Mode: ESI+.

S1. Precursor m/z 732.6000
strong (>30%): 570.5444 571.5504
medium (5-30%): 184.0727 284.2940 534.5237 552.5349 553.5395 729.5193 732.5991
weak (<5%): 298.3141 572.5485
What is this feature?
Likely formula C41H81NO9 ([M+H]+, ion C41H82NO9+). Class: Sphingolipids. Confidence 0.95. It comes off at 12.4 min.
Fragment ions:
  184.0727 = C9H12O4+•
  284.2940 = C18H38NO+
  534.5237 = C35H68NO2+
  552.5349 = C35H70NO3+
  570.5444 = C35H72NO4+
  732.5991 = precursor

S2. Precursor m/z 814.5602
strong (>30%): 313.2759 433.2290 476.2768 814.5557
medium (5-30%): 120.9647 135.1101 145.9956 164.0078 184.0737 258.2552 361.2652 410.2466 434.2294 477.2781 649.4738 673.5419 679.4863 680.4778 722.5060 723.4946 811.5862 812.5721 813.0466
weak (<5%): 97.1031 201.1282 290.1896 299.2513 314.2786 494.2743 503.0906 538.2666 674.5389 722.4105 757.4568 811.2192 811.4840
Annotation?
Unassigned. It comes off at 12.6 min.

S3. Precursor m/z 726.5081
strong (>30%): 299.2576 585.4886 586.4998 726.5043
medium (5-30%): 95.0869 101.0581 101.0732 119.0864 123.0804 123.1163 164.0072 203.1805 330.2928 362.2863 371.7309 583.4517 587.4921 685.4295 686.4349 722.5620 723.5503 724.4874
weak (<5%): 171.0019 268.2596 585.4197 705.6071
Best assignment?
PE 35:4, C40H72NO8P, [M+H]+; phosphatidylethanolamine by its class-specific fragments. It comes off at 12.6 min.
Fragment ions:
  119.0864 = C9H11+
  123.0804 = C8H11O+
  123.1163 = C9H15+
  203.1805 = C15H23+
  299.2576 = C18H35O3+
  362.2863 = C26H36N+
  585.4886 = C38H65O4+
  726.5043 = precursor

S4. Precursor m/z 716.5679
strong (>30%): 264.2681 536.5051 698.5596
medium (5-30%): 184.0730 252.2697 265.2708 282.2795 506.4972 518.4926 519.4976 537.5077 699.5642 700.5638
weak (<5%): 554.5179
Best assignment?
Likely formula C40H77NO9 ([M+H]+, ion C40H78NO9+). Confidence 0.98. It comes off at 12.4 min.
Fragment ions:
  252.2697 = C17H34N+
  264.2681 = C18H34N+
  282.2795 = C18H36NO+
  518.4926 = C34H64NO2+
  536.5051 = C34H66NO3+
  698.5596 = C40H76NO8+ (loss of H2O)

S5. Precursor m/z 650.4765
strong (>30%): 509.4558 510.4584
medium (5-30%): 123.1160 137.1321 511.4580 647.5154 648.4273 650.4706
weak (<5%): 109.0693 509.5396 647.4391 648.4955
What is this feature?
Lipid: PE 29:0 (C34H68NO8P, [M+H]+). Only the total of carbons and double bonds is known. It comes off at 12.2 min.
Fragment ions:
  123.1160 = C9H15+
  137.1321 = C10H17+
  509.4558 = C32H61O4+
  650.4706 = precursor

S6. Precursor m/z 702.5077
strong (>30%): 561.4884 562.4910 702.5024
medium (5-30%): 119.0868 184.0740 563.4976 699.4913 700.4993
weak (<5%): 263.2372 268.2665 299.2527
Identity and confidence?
Composition C38H73NO8P+; not identified further. Confidence 1.00. It comes off at 12.7 min.
Fragment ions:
  184.0740 = C5H15NO4P+
  263.2372 = C18H31O+
  561.4884 = C36H65O4+

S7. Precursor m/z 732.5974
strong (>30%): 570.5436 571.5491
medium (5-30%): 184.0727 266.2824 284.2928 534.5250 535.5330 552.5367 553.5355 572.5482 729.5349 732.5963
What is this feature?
Likely formula C41H81NO9 ([M+H]+, ion C41H82NO9+). Class: Sphingolipids. Confidence 0.96. It comes off at 12.4 min.
Fragment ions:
  184.0727 = C9H12O4+•
  266.2824 = C18H36N+
  284.2928 = C18H38NO+
  534.5250 = C35H68NO2+
  552.5367 = C35H70NO3+
  553.5355 = C39H69O+
  570.5436 = C35H72NO4+
  732.5963 = precursor

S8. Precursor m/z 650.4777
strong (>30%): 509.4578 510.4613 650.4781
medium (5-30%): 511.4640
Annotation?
Composition C34H69NO8P+; not identified further. Class: Glycerophospholipids. Confidence 1.00. It comes off at 12.3 min.
Fragment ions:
  509.4578 = C32H61O4+
  650.4781 = precursor

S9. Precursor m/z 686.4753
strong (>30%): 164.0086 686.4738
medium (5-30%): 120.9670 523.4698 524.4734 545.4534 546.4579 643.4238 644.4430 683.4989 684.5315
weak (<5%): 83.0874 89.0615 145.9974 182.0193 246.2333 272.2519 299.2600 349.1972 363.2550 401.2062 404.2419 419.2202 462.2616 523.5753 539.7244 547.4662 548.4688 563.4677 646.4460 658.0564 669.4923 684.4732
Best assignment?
Likely formula C35H70NO8P ([M+Na]+, ion C35H70NNaO8P+). Confidence 0.95. It comes off at 12.7 min.
Fragment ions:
  145.9974 = C2H6NNaO3P+
  164.0086 = C2H8NNaO4P+
  182.0193 = C2H10NNaO5P+
  401.2062 = C18H35NaO6P+
  404.2419 = C16H39NO8P+
  419.2202 = C20H36O7P+
  545.4534 = C33H62NaO4+
  547.4662 = C33H64NaO4+
  686.4738 = precursor

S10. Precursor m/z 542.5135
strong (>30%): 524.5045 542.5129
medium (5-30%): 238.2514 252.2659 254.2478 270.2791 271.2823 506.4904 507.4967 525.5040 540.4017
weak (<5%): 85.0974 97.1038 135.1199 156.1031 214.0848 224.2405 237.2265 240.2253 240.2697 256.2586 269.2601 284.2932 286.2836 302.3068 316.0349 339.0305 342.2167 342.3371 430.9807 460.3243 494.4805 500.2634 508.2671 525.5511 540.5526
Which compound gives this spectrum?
Likely formula C33H67NO4 ([M+H]+, ion C33H68NO4+). Class: Sphingolipids. Confidence 0.94. It comes off at 12.7 min.
Fragment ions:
  238.2514 = C16H32N+
  240.2697 = C16H34N+
  254.2478 = C16H32NO+
  270.2791 = C17H36NO+
  284.2932 = C18H38NO+
  302.3068 = C18H40NO2+
  342.3371 = C21H44NO2+
  506.4904 = C33H64NO2+ (loss of 2 H2O)
  524.5045 = C33H66NO3+ (loss of H2O)
  542.5129 = precursor

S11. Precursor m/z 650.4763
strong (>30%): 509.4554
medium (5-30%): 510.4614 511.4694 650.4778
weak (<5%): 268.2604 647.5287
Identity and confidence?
phosphatidylethanolamine; PE 29:0; C34H68NO8P; [M+H]+. Only the total of carbons and double bonds is known. It comes off at 12.2 min.
Fragment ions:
  509.4554 = C32H61O4+
  511.4694 = C32H63O4+
  650.4778 = precursor

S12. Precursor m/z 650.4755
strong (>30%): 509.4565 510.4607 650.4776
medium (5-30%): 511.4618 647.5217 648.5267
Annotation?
Lipid: PE 29:0 (C34H68NO8P, [M+H]+). It comes off at 12.3 min.
Fragment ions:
  509.4565 = C32H61O4+
  650.4776 = precursor

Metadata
Organism or sample type: Mus musculus
MS platform: maXis
Sample metadata: genotype: wild type; extract: ethanol-water (9:1); material: feces; antibiotics: none; strain: C57Bl/6; treatment: normal chow diet; method: reverse phase C18, ESI positive, maXis Impact HD; time: 6 months
Dataset: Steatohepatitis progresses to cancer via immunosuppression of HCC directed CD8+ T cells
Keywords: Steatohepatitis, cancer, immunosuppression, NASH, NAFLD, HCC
